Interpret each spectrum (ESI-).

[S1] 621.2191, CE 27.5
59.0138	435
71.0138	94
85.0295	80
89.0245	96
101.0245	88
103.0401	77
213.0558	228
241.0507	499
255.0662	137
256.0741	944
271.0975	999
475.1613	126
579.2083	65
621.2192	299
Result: C30H37O14-; most likely C30H38O14 as [M-H]-. No structure assigned.
Assigned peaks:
  59.0138 C2H3O2-
  71.0138 C3H3O2-
  85.0295 C4H5O2-
  89.0245 C3H5O3-
  101.0245 C4H5O3-
  103.0401 C4H7O3-
  213.0558 C13H9O3-
  241.0507 C14H9O4-
  255.0662 C15H11O4-
  256.0741 C15H12O4-•
  271.0975 C16H15O4-
  475.1613 C24H27O10-
  579.2083 C28H35O13-
  621.2192 C30H37O14- (precursor)

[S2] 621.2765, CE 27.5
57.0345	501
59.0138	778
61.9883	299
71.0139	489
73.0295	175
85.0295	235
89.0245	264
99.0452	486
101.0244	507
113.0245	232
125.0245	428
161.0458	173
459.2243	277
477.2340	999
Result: The ion is C28H45O15-.
Assigned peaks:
  57.0345 C3H5O-
  59.0138 C2H3O2-
  71.0139 C3H3O2-
  73.0295 C3H5O2-
  85.0295 C4H5O2-
  89.0245 C3H5O3-
  99.0452 C5H7O2-
  101.0244 C4H5O3-
  113.0245 C5H5O3-
  125.0245 C6H5O3-
  161.0458 C6H9O5-
  459.2243 C22H35O10-
  477.2340 C22H37O11-

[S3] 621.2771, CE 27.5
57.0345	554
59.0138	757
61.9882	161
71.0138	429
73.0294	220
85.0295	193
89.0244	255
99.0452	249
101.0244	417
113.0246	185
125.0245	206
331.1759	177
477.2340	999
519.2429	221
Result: The ion is C28H45O15-.
Assigned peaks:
  57.0345 C3H5O-
  59.0138 C2H3O2-
  71.0138 C3H3O2-
  73.0294 C3H5O2-
  85.0295 C4H5O2-
  89.0244 C3H5O3-
  99.0452 C5H7O2-
  101.0244 C4H5O3-
  113.0246 C5H5O3-
  125.0245 C6H5O3-
  477.2340 C22H37O11-

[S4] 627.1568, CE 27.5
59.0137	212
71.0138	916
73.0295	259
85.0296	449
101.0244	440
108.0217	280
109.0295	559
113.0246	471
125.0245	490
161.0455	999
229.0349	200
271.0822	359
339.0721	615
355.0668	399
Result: The ion is C27H31O17-.
Assigned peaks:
  59.0137 C2H3O2-
  71.0138 C3H3O2-
  73.0295 C3H5O2-
  85.0296 C4H5O2-
  101.0244 C4H5O3-
  108.0217 C6H4O2-•
  109.0295 C6H5O2-
  113.0246 C5H5O3-
  125.0245 C6H5O3-
  161.0455 C6H9O5-
  271.0822 C12H15O7-
  339.0721 C15H15O9-

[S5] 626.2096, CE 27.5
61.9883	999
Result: Level 4: C28H36NO15-.

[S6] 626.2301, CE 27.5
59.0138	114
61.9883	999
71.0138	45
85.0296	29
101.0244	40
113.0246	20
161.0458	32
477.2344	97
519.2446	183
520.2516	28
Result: Precursor ion composition C25H40NO17-; no structure assigned.
Assigned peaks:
  59.0138 C2H3O2-
  71.0138 C3H3O2-
  101.0244 C4H5O3-
  477.2344 C22H37O11-
  519.2446 C24H39O12-

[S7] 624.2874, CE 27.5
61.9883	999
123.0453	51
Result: The ion is best explained as C27H46NO15-.
Assigned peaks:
  123.0453 C7H7O2-

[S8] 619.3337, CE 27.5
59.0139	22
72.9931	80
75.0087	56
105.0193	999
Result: Formula only (level 4): ion C30H51O13-; adduct uncertain.
Assigned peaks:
  72.9931 C2HO3-
  75.0087 C2H3O3-
  105.0193 C3H5O4-

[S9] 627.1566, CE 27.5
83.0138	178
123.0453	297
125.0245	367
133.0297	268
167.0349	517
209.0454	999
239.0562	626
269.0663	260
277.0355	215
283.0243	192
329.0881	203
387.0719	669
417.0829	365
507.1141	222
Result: C27H31O17-; most likely C27H32O17 as [M-H]-. No structure assigned.
Assigned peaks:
  83.0138 C4H3O2-
  123.0453 C7H7O2-
  125.0245 C6H5O3-
  133.0297 C8H5O2-
  167.0349 C8H7O4-
  209.0454 C10H9O5-
  239.0562 C11H11O6-
  277.0355 C13H9O7-
  329.0881 C14H17O9-
  417.0829 C20H17O10-
  507.1141 C23H23O13-

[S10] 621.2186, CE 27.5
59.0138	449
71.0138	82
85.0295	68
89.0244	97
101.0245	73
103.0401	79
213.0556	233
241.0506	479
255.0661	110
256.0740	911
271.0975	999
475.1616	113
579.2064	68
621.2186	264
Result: C30H37O14-; most likely C30H38O14 as [M-H]-. No structure assigned. Class: Stilbenes.
Assigned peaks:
  59.0138 C2H3O2-
  71.0138 C3H3O2-
  85.0295 C4H5O2-
  89.0244 C3H5O3-
  101.0245 C4H5O3-
  103.0401 C4H7O3-
  213.0556 C13H9O3-
  241.0506 C14H9O4-
  255.0661 C15H11O4-
  256.0740 C15H12O4-•
  271.0975 C16H15O4-
  475.1616 C24H27O10-
  621.2186 C30H37O14- (precursor)

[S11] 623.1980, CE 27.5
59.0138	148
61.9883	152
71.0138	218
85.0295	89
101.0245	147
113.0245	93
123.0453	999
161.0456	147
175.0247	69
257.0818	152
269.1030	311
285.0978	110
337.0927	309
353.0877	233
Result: Tentative composition C29H35O15-.
Assigned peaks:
  59.0138 C2H3O2-
  71.0138 C3H3O2-
  85.0295 C4H5O2-
  101.0245 C4H5O3-
  113.0245 C5H5O3-
  123.0453 C7H7O2-
  161.0456 C6H9O5-
  175.0247 C6H7O6-
  257.0818 C15H13O4-
  269.1030 C13H17O6-
  285.0978 C13H17O7-
  337.0927 C16H17O8-
  353.0877 C16H17O9-

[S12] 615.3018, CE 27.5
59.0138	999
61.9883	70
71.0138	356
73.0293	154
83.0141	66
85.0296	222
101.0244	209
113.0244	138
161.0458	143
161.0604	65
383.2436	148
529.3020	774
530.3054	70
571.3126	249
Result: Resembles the [M-H]- spectrum of a known compound (C=C1C(OC2OC(CO)C(O)C(O)C2O)CC2C(C)(C)C(O)CCC2(C)C1CCC(C)=CCOC(=O)CC(=O)O, m/z 569.2967); the precursor differs by +CH2O2. 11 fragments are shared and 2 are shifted. So [M-H]- of C30H48O13. The formula is firmer than the structure.
Assigned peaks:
  59.0138 C2H3O2-
  71.0138 C3H3O2-
  73.0293 C3H5O2-
  83.0141 C4H3O2-
  85.0296 C4H5O2-
  101.0244 C4H5O3-
  113.0244 C5H5O3-
  161.0458 C6H9O5-
  529.3020 C27H45O10-
  571.3126 C29H47O11-

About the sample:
Species named by the depositors: Arundina graminifolia
Mass spectrometer: Q Exactive
Project: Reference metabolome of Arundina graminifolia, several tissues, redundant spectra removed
